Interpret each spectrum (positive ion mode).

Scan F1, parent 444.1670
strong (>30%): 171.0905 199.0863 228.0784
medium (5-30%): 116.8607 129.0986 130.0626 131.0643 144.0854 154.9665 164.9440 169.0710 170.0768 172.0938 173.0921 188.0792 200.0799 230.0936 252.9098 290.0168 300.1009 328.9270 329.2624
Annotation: Likely formula C24H21N5O4 ([M+H]+, ion C24H22N5O4+). Class: Diazanaphthalenes. Eluted at 273 s.
Peak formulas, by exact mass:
  169.0710 C6H9N4O2+
  171.0905 C11H11N2+
  199.0863 C12H11N2O+
  200.0799 C11H10N3O+
  228.0784 C17H10N+
  300.1009 C20H14NO2+
Possible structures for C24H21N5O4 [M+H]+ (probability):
  BRD-K35234321-001-01-9, CC1C(=O)N2c3ccccc3C3(O)CC4C(=O)NC(C)(c5nc6ccccc6c(=O)n54)N1C23 (0.30)
  Cottoquinazoline F, CC1NC2N(C1=O)c1ccccc1C21CC2C(=O)N(C)C(O1)c1nc3ccccc3c(=O)n12 (0.04)
  Fumiquinazoline, CC1NC2N(C1=O)c1ccccc1C21CC2C(=O)NC(C)(O1)c1nc3ccccc3c(=O)n12 (0.03)
  not listed (0.63)

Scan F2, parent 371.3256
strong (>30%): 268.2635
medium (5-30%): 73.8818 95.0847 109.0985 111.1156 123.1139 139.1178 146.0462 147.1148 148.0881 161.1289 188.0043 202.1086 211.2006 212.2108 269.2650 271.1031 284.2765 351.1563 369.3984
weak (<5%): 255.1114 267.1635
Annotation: Composition C21H43N2O3+; not identified further. Eluted at 365 s.
Peak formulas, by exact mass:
  95.0847 C7H11+
  111.1156 C8H15+
  161.1289 C7H17N2O2+
  268.2635 C17H34NO+

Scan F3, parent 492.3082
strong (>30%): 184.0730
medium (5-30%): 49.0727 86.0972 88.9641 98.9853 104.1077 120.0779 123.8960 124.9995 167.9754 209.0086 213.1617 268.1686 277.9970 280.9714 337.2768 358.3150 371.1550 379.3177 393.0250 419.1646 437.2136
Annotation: LPC 16:2, C24H46NO7P, [M+H]+; lysophosphatidylcholine by its class-specific fragments. Eluted at 398 s.
Peak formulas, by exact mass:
  86.0972 C5H12N+
  104.1077 C5H14NO+
  124.9995 C2H6O4P+
  184.0730 C5H15NO4P+
  213.1617 C16H21+

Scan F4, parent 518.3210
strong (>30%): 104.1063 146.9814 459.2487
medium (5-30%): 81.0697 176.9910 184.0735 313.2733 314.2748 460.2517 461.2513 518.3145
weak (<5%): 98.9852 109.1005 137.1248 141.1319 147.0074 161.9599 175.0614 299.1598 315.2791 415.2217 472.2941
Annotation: [M+Na]+ of LPC 16:0, C24H50NO7P. Eluted at 404 s.
Peak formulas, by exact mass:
  81.0697 C6H9+
  104.1063 C5H14NO+
  146.9814 C2H5NaO4P+
  176.9910 C3H7NaO5P+
  313.2733 C19H37O3+
  459.2487 C21H41NaO7P+
  518.3145 C24H50NNaO7P+ precursor

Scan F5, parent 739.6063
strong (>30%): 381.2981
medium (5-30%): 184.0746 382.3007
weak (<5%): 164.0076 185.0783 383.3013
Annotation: Composition C42H84NaO8+; not identified further. Eluted at 549 s.

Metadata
Source given for the study: Homo sapiens
Acquired on: maXis
Preparation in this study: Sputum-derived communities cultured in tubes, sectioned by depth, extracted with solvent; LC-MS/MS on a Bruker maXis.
Sample metadata: material: sputum culture section; treatment: untreated
Title: 3D WinCF Tubes
Repository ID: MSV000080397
